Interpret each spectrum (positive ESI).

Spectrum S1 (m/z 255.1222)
[81.0704]=78 <C6H9+>; [83.0861]=58 <C6H11+>; [93.0703]=106 <C7H9+>; [95.0860]=218 <C7H11+>; [107.0494]=83 <C7H7O+>; [107.0858]=106 <C8H11+>; [109.1014]=294 <C8H13+>; [111.0807]=69 <C7H11O+>; [119.0857]=73 <C9H11+>; [121.1013]=87 <C9H13+>
[125.0962]=67 <C8H13O+>; [127.0754]=104 <C7H11O2+>; [135.0808]=64; [135.1168]=92 <C10H15+>; [137.0960]=59 <C9H13O+>; [139.0754]=159 <C8H11O2+>; [145.1015]=59 <C11H13+>; [149.0966]=74 <C10H13O+>; [149.1328]=212 <C11H17+>; [151.1480]=159
[159.1165]=68 <C12H15+>; [167.1428]=99 <C11H19O+>; [191.1070]=67 <C12H15O2+>; [193.1591]=65; [195.1379]=1000; [209.1168]=982 <C12H17O3+>; [237.1109]=368; [237.1488]=58
Call: The ion is C13H19O5+. Estimated probability 0.96. It comes off at 494 s.

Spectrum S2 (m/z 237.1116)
[81.0704]=137 <C6H9+>; [83.0863]=81 <C6H11+>; [93.0703]=153 <C7H9+>; [95.0859]=186 <C7H11+>; [105.0702]=90 <C8H9+>; [107.0857]=173 <C8H11+>; [109.1015]=196 <C8H13+>; [119.0854]=77 <C9H11+>; [121.1013]=136 <C9H13+>; [127.0754]=163 <C7H11O2+>
[135.0805]=90; [135.1169]=126 <C10H15+>; [145.1011]=119 <C11H13+>; [149.0959]=76 <C10H13O+>; [159.1169]=98 <C12H15+>; [161.1327]=84; [163.1117]=111 <C11H15O+>; [173.1325]=80; [177.1276]=90; [181.0864]=86 <C10H13O3+>
[191.1064]=159 <C12H15O2+>; [191.1431]=170; [201.1639]=103; [209.1169]=1000 <C12H17O3+>; [219.1001]=94; [219.1376]=137; [219.1740]=131; [237.1112]=128 <precursor>
Call: The ion is C13H17O4+. Estimated probability 0.99. Co-elutes with S1, which gives this ion as a fragment: possibly formed in the source. It comes off at 492 s.

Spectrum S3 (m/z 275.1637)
[93.0705]=79 <C7H9+>; [95.0860]=131 <C7H11+>; [105.0703]=112 <C8H9+>; [107.0855]=141 <C8H11+>; [109.1016]=88 <C8H13+>; [119.0855]=110 <C9H11+>; [121.1013]=117 <C9H13+>; [133.1013]=108 <C10H13+>; [145.1013]=169 <C11H13+>; [147.1171]=77 <C11H15+>
[149.0960]=337 <C10H13O+>; [159.1168]=241 <C12H15+>; [171.1167]=91 <C13H15+>; [173.0965]=141 <C12H13O+>; [173.1328]=80 <C13H17+>; [175.1117]=89 <C12H15O+>; [187.1116]=159 <C13H15O+>; [187.1481]=191 <C14H19+>; [201.1279]=87 <C14H17O+>; [201.1635]=226 <C15H21+>
[215.1068]=100 <C14H15O2+>; [215.1426]=238 <C15H19O+>; [219.1012]=117 <C13H15O3+>; [229.1221]=111 <C15H17O2+>; [229.1585]=509 <C16H21O+>; [257.1174]=102; [257.1530]=342; [275.1636]=1000 <precursor>
Call: The ion is C17H23O3+. Estimated probability 1.00. It comes off at 521 s.

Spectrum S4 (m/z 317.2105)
[81.0704]=199 <C6H9+>; [83.0498]=143 <C5H7O+>; [93.0705]=156 <C7H9+>; [95.0857]=162 <C7H11+>; [101.0600]=158 <C5H9O2+>; [105.0702]=222 <C8H9+>; [107.0857]=223 <C8H11+>; [109.1013]=164 <C8H13+>; [111.0442]=148 <C6H7O2+>; [111.0806]=173 <C7H11O+>
[119.0857]=255 <C9H11+>; [121.1012]=163 <C9H13+>; [133.1012]=172 <C10H13+>; [135.1167]=200 <C10H15+>; [137.0962]=147 <C9H13O+>; [145.1010]=195 <C11H13+>; [147.1168]=234 <C11H15+>; [149.0961]=166 <C10H13O+>; [161.0961]=227 <C11H13O+>; [161.1322]=149 <C12H17+>
[163.1116]=317 <C11H15O+>; [171.1167]=184 <C13H15+>; [189.1272]=1000 <C13H17O+>; [207.1378]=279 <C13H19O2+>; [271.1697]=186 <C18H23O2+>; [299.1645]=191; [299.2006]=403 <C20H27O2+>; [317.2112]=575 <precursor>
Call: The ion is C20H29O3+. Estimated probability 1.00. It comes off at 492 s.

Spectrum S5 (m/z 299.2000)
[83.0496]=83 <C5H7O+>; [95.0858]=95 <C7H11+>; [105.0704]=68 <C8H9+>; [107.0858]=83 <C8H11+>; [119.0857]=129 <C9H11+>; [121.0648]=81 <C8H9O+>; [125.0962]=104 <C8H13O+>; [133.1012]=107 <C10H13+>; [145.1011]=68 <C11H13+>; [147.0803]=286 <C10H11O+>
[147.1167]=77 <C11H15+>; [157.1010]=79 <C12H13+>; [159.1166]=93 <C12H15+>; [161.0960]=143 <C11H13O+>; [171.1163]=74 <C13H15+>; [173.1323]=67 <C13H17+>; [175.1116]=170 <C12H15O+>; [185.1321]=96 <C14H17+>; [189.1274]=103 <C13H17O+>; [197.1322]=110 <C15H17+>
[199.1479]=91 <C15H19+>; [201.1267]=71; [203.1429]=236 <C14H19O+>; [215.1428]=78 <C15H19O+>; [225.1282]=96 <C16H17O+>; [253.1953]=74 <C19H25+>; [281.1891]=219; [299.1997]=1000 <precursor>
Call: The ion is C20H27O2+. Estimated probability 1.00. It comes off at 481 s.

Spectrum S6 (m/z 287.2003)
[81.0704]=287 <C6H9+>; [93.0703]=269 <C7H9+>; [95.0860]=294 <C7H11+>; [105.0703]=314 <C8H9+>; [107.0858]=485 <C8H11+>; [109.1014]=320 <C8H13+>; [119.0857]=552 <C9H11+>; [121.1014]=486 <C9H13+>; [125.0961]=231 <C8H13O+>; [131.0857]=180 <C10H11+>
[133.1013]=986 <C10H13+>; [135.1168]=225 <C10H15+>; [145.1010]=488 <C11H13+>; [147.1168]=205 <C11H15+>; [151.1117]=450 <C10H15O+>; [157.1014]=237 <C12H13+>; [159.1170]=263 <C12H15+>; [171.1167]=281 <C13H15+>; [173.1322]=216 <C13H17+>; [185.1325]=373 <C14H17+>
[187.1480]=536 <C14H19+>; [191.1434]=190 <C13H19O+>; [211.1482]=200 <C16H19+>; [213.1267]=225; [227.1786]=174; [241.1586]=253 <C17H21O+>; [269.1902]=472 <C19H25O+>; [287.2006]=1000 <precursor>
Call: The ion is C19H27O2+. Estimated probability 1.00. It comes off at 497 s.

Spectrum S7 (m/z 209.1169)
[79.0547]=156 <C6H7+>; [81.0704]=201 <C6H9+>; [83.0861]=139 <C6H11+>; [84.9603]=142; [93.0703]=255 <C7H9+>; [95.0494]=178 <C6H7O+>; [107.0493]=287 <C7H7O+>; [107.0858]=357 <C8H11+>; [119.0859]=146 <C9H11+>; [121.1014]=368 <C9H13+>
[123.0806]=132 <C8H11O+>; [125.0602]=209 <C7H9O2+>; [127.0755]=799 <C7H11O2+>; [133.1013]=141 <C10H13+>; [135.1169]=137 <C10H15+>; [145.1010]=141 <C11H13+>; [149.0960]=333 <C10H13O+>; [149.1327]=160; [151.1120]=133 <C10H15O+>; [163.1116]=235 <C11H15O+>
[163.1480]=136; [167.1065]=144 <C10H15O2+>; [173.1328]=161; [181.1012]=176; [191.1065]=325 <C12H15O2+>; [191.1430]=377; [194.1092]=137; [209.1172]=1000 <precursor>
Call: The ion is C12H17O3+. Estimated probability 0.99. Possibly an in-source product of S1. It comes off at 492 s.

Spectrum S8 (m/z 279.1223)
[105.0701]=55 <C8H9+>; [107.0493]=50 <C7H7O+>; [117.0700]=46 <C9H9+>; [119.0856]=74 <C9H11+>; [123.0442]=51 <C7H7O2+>; [131.0855]=80 <C10H11+>; [143.0854]=117 <C11H11+>; [145.1010]=92 <C11H13+>; [147.0803]=106 <C10H11O+>; [156.0933]=139 <C12H12+•>
[157.1010]=76 <C12H13+>; [159.1167]=563 <C12H15+>; [161.0959]=91 <C11H13O+>; [161.1324]=45 <C12H17+>; [169.1010]=99 <C13H13+>; [171.1167]=346 <C13H15+>; [173.0959]=123 <C12H13O+>; [174.1037]=140 <C12H14O+•>; [187.1116]=320 <C13H15O+>; [189.1272]=1000 <C13H17O+>
[197.0959]=90 <C14H13O+>; [199.1112]=118 <C14H15O+>; [205.1222]=44 <C13H17O2+>; [215.1065]=750 <C14H15O2+>; [233.1169]=325 <C14H17O3+>; [243.1013]=245 <C15H15O3+>; [261.1118]=360 <C15H17O4+>; [279.1223]=352 <precursor>
Call: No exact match. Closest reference: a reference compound, CC1C(=O)OC2C1CCC1(C)C(=O)C(=O)C(O)C(C)C21 ([M+H]+ 281.1384), shifted by -2.0157 (-H2). (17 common, 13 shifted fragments) Formula C15H18O5, [M+H]+. Likely change: two fewer hydrogens (one more ring or double bond). The formula is firmer than the structure. It comes off at 510 s.

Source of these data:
Source given for the study: environmental samples
MS platform: Q Exactive
Preparation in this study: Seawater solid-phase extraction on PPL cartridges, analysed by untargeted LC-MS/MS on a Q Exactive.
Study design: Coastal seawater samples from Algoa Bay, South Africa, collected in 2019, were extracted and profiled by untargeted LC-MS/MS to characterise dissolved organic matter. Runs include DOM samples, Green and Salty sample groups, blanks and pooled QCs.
Extract: PPL solid-phase extraction
Material: coastal sea water DOM
Data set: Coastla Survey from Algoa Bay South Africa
